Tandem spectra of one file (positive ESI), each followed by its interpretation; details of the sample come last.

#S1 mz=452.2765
minor (<15%): 89.0601 [C4H9O2+] 218.9395 62.0608 [C2H8NO+] 312.2615 332.2179 314.2069 59.0500 [C3H7O+] 345.2092 81.0702 [C6H9+] 133.0859 [C6H13O3+] 71.0861 [C5H11+] 95.0859 [C7H11+] 69.0705 [C5H9+] 83.0860 [C6H11+] 295.1945
major (>15%): 311.2579 [C19H35O3+ (loss of C2H8NO4P)] 313.2043 [C20H27NO2+•] 331.2149 [C20H29NO3+•]
ID: Lipid: LPE 16:1 (C21H42NO7P, [M+H]+). RT 1948 s.

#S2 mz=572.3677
minor (<15%): 367.3201 514.2978 317.1454 469.2687 105.1106 315.1288
major (>15%): 513.2949 [C25H47NaO7P+ (loss of C3H9N)] 104.1073 [C5H14NO+] 146.9816 [C2H5NaO4P+] 86.0969 [C5H12N+]
ID: Likely formula C28H56NO7P ([M+Na]+, ion C28H56NNaO7P+). Class: Glycerophospholipids. Estimated probability 0.98. RT 1950 s.

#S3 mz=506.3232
minor (<15%): 176.9923 129.0548 [C6H9O3+] 366.3078
major (>15%): 365.3046 [C23H41O3+ (loss of C2H8NO4P)] 195.0029 62.0608 [C2H8NO+] 317.1475 95.0859 [C7H11+] 81.0704 [C6H9+] 319.1410 334.3100 [C22H40NO+ (loss of C3H9O6P)] 109.1015 [C8H13+] 493.0934 312.2604 311.2584 [C19H35O3+ (loss of C6H14NO4P)] 83.0860 [C6H11+] 121.1012 [C9H13+] 273.2581 [C20H33+]
ID: LPE 20:2, C25H48NO7P, [M+H]+; lysophosphatidylethanolamine by its class-specific fragments. RT 1951 s.

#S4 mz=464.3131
minor (<15%): 446.3029 [C23H45NO5P+ (loss of H2O)] 464.3101 [precursor] 311.2579 [C19H35O3+ (loss of C4H12NO3P)] 155.0103 [C3H8O5P+] 293.3031 390.2758 81.0705 [C6H9+] 95.0859 [C7H11+] 311.3119 83.0859 [C6H11+] 57.0707 [C4H9+] 109.1014 [C8H13+] 385.2942 97.1014 [C7H13+] 67.0550 [C5H7+] 69.0706
major (>15%): 292.2997 [C20H38N+ (loss of C3H9O6P)] 310.3102 [C20H40NO+ (loss of C3H7O5P)]
ID: Likely formula C23H46NO6P ([M+H]+, ion C23H47NO6P+). Class: Glycerophospholipids. Estimated probability 0.95. RT 1951 s.
Possible structures for C23H46NO6P [M+H]+ (probability): 0.13 CCCCCC=CCC=CCCCCCCCCNCCOP(=O)(O)OCC(O)CO (in silico); 0.87 other

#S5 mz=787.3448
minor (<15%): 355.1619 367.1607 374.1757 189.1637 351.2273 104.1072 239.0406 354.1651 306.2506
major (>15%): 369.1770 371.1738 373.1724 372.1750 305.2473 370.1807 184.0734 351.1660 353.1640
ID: No annotation. RT 1953 s.

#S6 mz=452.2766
minor (<15%): 312.2610 89.0601 [C4H9O2+] 62.0608 [C2H8NO+] 345.2086 59.0499 [C3H7O+] 57.0706 [C4H9+] 95.0860 [C7H11+] 133.0862 [C6H13O3+] 83.0859 [C6H11+] 97.1016 [C7H13+] 332.2171 71.0861 [C5H11+] 314.2085 155.0099 [C3H8O5P+] 218.9390
major (>15%): 311.2577 [C19H35O3+ (loss of C2H8NO4P)] 313.2045 [C20H27NO2+•] 331.2148 [C20H29NO3+•]
ID: LPE 16:1, C21H42NO7P, [M+H]+; lysophosphatidylethanolamine by its class-specific fragments. The chain is known only by its carbons and double bonds. RT 1953 s.

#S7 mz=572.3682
minor (<15%): 367.3206 514.2979 317.1456 105.1108 357.1803 469.2678
major (>15%): 513.2952 [C25H47NaO7P+ (loss of C3H9N)] 104.1073 [C5H14NO+] 146.9817 [C2H5NaO4P+] 86.0970 [C5H12N+]
ID: Likely formula C28H56NO7P ([M+Na]+, ion C28H56NNaO7P+). Class: Glycerophospholipids. Estimated probability 0.98. RT 1956 s.

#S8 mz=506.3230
minor (<15%): 69.0705 [C5H9+] 67.0548 [C5H7+] 176.9919
major (>15%): 365.3048 [C23H41O3+ (loss of C2H8NO4P)] 195.0027 62.0608 [C2H8NO+] 81.0704 [C6H9+] 317.1470 95.0859 [C7H11+] 334.3101 [C22H40NO+ (loss of C3H9O6P)] 319.1408 311.2575 312.2610 121.1015 [C9H13+] 273.2578 [C20H33+] 129.0546 [C6H9O3+] 83.0861 [C6H11+] 109.1014 [C8H13+]
ID: [M+H]+ of LPE 20:2, C25H48NO7P (rule-based lipid annotation). RT 1957 s.

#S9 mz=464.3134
minor (<15%): 446.3018 464.3077 293.3027 155.0103 [C3H8O5P+] 390.2761 311.2582 95.0860 [C7H11+] 385.2938 81.0703 [C6H9+] 83.0860 [C6H11+] 311.3127 69.0705 97.1017 [C7H13+] 109.1015 [C8H13+] 67.0549 345.2122
major (>15%): 292.2997 [C20H38N+ (loss of C3H9O6P)] 310.3102 [C20H40NO+ (loss of C3H7O5P)]
ID: C23H46NO6P, [M+H]+: LPE O-18:2 or an isomer (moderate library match). Compound class: ether lysophosphatidylethanolamine. RT 1957 s.

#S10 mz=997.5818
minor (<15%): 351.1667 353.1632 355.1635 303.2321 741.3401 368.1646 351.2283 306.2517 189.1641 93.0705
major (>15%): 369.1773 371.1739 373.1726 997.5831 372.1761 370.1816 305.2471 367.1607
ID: Not annotated. RT 1957 s.

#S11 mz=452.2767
minor (<15%): 312.2613 161.0295 345.2097 89.0602 [C4H9O2+] 62.0608 [C2H8NO+] 218.9395 59.0499 [C3H7O+] 83.0859 [C6H11+] 66.9821 314.2084 69.0704 [C5H9+] 95.0860 [C7H11+] 81.0704 [C6H9+] 332.2190 367.2683
major (>15%): 311.2578 [C19H35O3+ (loss of C2H8NO4P)] 313.2042 [C20H27NO2+•] 331.2153 [C20H29NO3+•]
ID: Level 3: LPE 16:1 | C21H42NO7P | [M+H]+. Double-bond position and branching are not determined. RT 1960 s.

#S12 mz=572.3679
minor (<15%): 514.2980 357.1766 317.1447 59.0499 469.2650 315.1290 105.1109 368.3252
major (>15%): 513.2951 [C25H47NaO7P+ (loss of C3H9N)] 104.1073 [C5H14NO+] 146.9817 [C2H5NaO4P+] 86.0969 [C5H12N+] 367.3206
ID: Likely formula C28H56NO7P ([M+Na]+, ion C28H56NNaO7P+). Class: Glycerophospholipids. Estimated probability 0.98. RT 1961 s.

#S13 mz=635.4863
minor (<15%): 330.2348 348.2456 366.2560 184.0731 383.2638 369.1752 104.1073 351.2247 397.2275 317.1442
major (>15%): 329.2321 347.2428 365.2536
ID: Not annotated. RT 1962 s.

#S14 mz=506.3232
minor (<15%): 366.3072 273.2578 [C20H33+]
major (>15%): 365.3047 [C23H41O3+ (loss of C2H8NO4P)] 195.0030 62.0608 [C2H8NO+] 95.0860 [C7H11+] 317.1470 81.0704 [C6H9+] 334.3095 319.1408 312.2612 311.2581 [C19H35O3+ (loss of C6H14NO4P)] 109.1015 [C8H13+] 129.0549 [C6H9O3+] 176.9926 493.0935 121.1012 [C9H13+] 69.0706 [C5H9+]
ID: [M+H]+ of LPE 20:2, C25H48NO7P (rule-based lipid annotation). RT 1963 s.

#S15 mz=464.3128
minor (<15%): 446.3034 464.3075 155.0104 [C3H8O5P+] 311.2578 293.3035 390.2772 [C20H41NO4P+ (loss of C3H6O2)] 95.0859 [C7H11+] 81.0705 [C6H9+] 69.0706 311.3113 57.0707 83.0861 [C6H11+] 97.1016 [C7H13+] 109.1014 [C8H13+] 67.0552 385.2955
major (>15%): 292.2997 [C20H38N+ (loss of C3H9O6P)] 310.3101 [C20H40NO+ (loss of C3H7O5P)]
ID: Level 3: C23H46NO6P | [M+H]+ | LPE O-18:2 or isomer. Compound class: ether lysophosphatidylethanolamine. RT 1963 s.

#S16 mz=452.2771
minor (<15%): 349.2592 62.0608 [C2H8NO+] 89.0602 [C4H9O2+] 312.2619 331.2487 218.9394 95.0859 [C7H11+] 81.0704 [C6H9+] 83.0860 [C6H11+] 69.0705 [C5H9+] 350.2615
major (>15%): 311.2578 [C19H35O3+ (loss of C2H8NO4P)] 161.0296 367.2692 368.2721 331.2147 [C20H29NO3+•] 313.2053 [C20H27NO2+•] 162.0307
ID: Lipid: LPE 16:1 (C21H42NO7P, [M+H]+). RT 1966 s.

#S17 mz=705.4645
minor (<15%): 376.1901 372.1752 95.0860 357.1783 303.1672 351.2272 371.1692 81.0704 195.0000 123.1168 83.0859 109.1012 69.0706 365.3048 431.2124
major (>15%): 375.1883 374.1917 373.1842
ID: No annotation. RT 1968 s.

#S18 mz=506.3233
minor (<15%): 176.9926 493.0919
major (>15%): 365.3049 [C23H41O3+ (loss of C2H8NO4P)] 195.0029 95.0860 [C7H11+] 62.0608 [C2H8NO+] 317.1462 81.0704 [C6H9+] 311.2579 [C19H35O3+ (loss of C6H14NO4P)] 319.1411 334.3090 312.2614 83.0861 [C6H11+] 69.0706 [C5H9+] 121.1011 [C9H13+] 109.1016 [C8H13+] 97.1016 [C7H13+] 273.2578 [C20H33+]
ID: Fragments are those of a lysophosphatidylethanolamine. Mass fits LPE 20:2, C25H48NO7P, as [M+H]+. RT 1968 s.

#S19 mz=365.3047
major (>15%): 95.0860 [C7H11+] 81.0705 [C6H9+] 109.1015 [C8H13+] 317.1453 57.0707 [C4H9+] 83.0861 [C6H11+] 69.0706 [C5H9+] 67.0549 [C5H7+] 97.1016 [C7H13+] 71.0862 [C5H11+] 365.3056 [precursor] 121.1014 [C9H13+] 123.1170 [C9H15+] 144.9975 135.1169 [C10H15+] 85.1017 [C6H13+] 107.0858 [C8H11+] 315.1292
ID: Ion formula C23H41O3+; adduct and structure open. Class: Glycerolipids. Estimated probability 0.99. RT 1969 s.

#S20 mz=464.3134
minor (<15%): 155.0103 [C3H8O5P+] 311.2578 293.3028 390.2771 [C20H41NO4P+ (loss of C3H6O2)] 81.0705 [C6H9+] 95.0860 [C7H11+] 69.0705 66.9191 109.1015 [C8H13+] 67.0550 83.0860 [C6H11+] 97.1014 [C7H13+] 311.3141 184.0734
major (>15%): 292.2997 [C20H38N+ (loss of C3H9O6P)] 310.3103 [C20H40NO+ (loss of C3H7O5P)] 464.3101 [precursor] 446.3039
ID: C23H46NO6P, [M+H]+: LPE O-18:2 or an isomer (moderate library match). Class: ether lysophosphatidylethanolamine. RT 1970 s.

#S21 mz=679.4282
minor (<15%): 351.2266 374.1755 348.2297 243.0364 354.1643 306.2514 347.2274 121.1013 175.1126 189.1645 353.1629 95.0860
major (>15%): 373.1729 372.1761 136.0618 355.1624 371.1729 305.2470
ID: No confident match or formula. RT 1971 s.

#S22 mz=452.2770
minor (<15%): 367.2689 331.2153 [C20H29NO3+•] 89.0602 [C4H9O2+] 312.2618 62.0608 [C2H8NO+] 280.3003 [C19H38N+ (loss of C2H5O7P)] 368.2716 218.9389 57.0706 [C4H9+] 162.0307 349.2589 81.0704 [C6H9+] 97.1015 [C7H13+] 95.0861 [C7H11+] 83.0861 [C6H11+]
major (>15%): 311.2579 [C19H35O3+ (loss of C2H8NO4P)] 161.0295 313.2042 [C20H27NO2+•]
ID: LPE 16:1, C21H42NO7P, [M+H]+; lysophosphatidylethanolamine by its class-specific fragments. RT 1973 s.

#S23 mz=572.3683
minor (<15%): 514.2988 367.3204 317.1452 469.2683 59.0500 357.1767 105.1107
major (>15%): 104.1073 [C5H14NO+] 513.2951 [C25H47NaO7P+ (loss of C3H9N)] 146.9817 [C2H5NaO4P+] 86.0969 [C5H12N+]
ID: Likely formula C28H56NO7P ([M+Na]+, ion C28H56NNaO7P+). Class: Glycerophospholipids. Estimated probability 0.98. RT 1973 s.

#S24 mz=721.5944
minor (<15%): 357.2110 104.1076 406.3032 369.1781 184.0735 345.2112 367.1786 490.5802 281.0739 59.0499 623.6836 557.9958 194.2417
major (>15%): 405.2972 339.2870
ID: Not annotated. RT 1973 s.

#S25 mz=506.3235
minor (<15%): 493.0932 318.1489 83.0861 [C6H11+]
major (>15%): 365.3048 [C23H41O3+ (loss of C2H8NO4P)] 195.0028 62.0607 [C2H8NO+] 95.0860 [C7H11+] 311.2579 [C19H35O3+ (loss of C6H14NO4P)] 317.1459 81.0704 [C6H9+] 312.2612 319.1406 109.1014 [C8H13+] 176.9922 334.3094 69.0705 [C5H9+] 273.2575 [C20H33+] 121.1012 [C9H13+]
ID: Ion formula C25H49NO7P+; adduct and structure open. Class: Glycerophospholipids. Estimated probability 1.00. RT 1975 s.

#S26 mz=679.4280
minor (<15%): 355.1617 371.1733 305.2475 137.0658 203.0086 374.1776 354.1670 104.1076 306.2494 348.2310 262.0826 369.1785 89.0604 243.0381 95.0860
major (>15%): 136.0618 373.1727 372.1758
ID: Unassigned. RT 1977 s.

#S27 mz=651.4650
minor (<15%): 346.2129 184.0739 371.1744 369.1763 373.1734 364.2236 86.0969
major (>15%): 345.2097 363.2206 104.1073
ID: No annotation. RT 1978 s.

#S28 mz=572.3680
minor (<15%): 514.2988 367.3202 105.1106 469.2690
major (>15%): 104.1073 [C5H14NO+] 513.2951 [C25H47NaO7P+ (loss of C3H9N)] 146.9817 [C2H5NaO4P+] 86.0969 [C5H12N+]
ID: Likely formula C28H56NO7P ([M+Na]+, ion C28H56NNaO7P+). Class: Glycerophospholipids. Estimated probability 0.99. RT 1978 s.

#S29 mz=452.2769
minor (<15%): 89.0602 [C4H9O2+] 367.2694 331.2145 [C20H29NO3+•] 62.0608 [C2H8NO+] 312.2617 57.0707 [C4H9+] 69.0705 [C5H9+] 280.3000 [C19H38N+ (loss of C2H5O7P)] 368.2736 155.0103 [C3H8O5P+] 332.2176 349.2575 59.0499 [C3H7O+] 81.0705 [C6H9+]
major (>15%): 311.2579 [C19H35O3+ (loss of C2H8NO4P)] 161.0294 313.2039 [C20H27NO2+•] 218.9394
ID: LPE 16:1, C21H42NO7P, [M+H]+; lysophosphatidylethanolamine by its class-specific fragments. RT 1979 s.

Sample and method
Sample origin: Bathymodiolus azoricus
Instrument: Q Exactive
Preparation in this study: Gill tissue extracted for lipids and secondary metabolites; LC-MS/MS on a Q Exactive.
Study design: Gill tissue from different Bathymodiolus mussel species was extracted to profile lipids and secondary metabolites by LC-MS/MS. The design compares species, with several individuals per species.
Run details: material: gill tissue
Data set: Bathymodiolus comp
Tags: metabolomics
MassIVE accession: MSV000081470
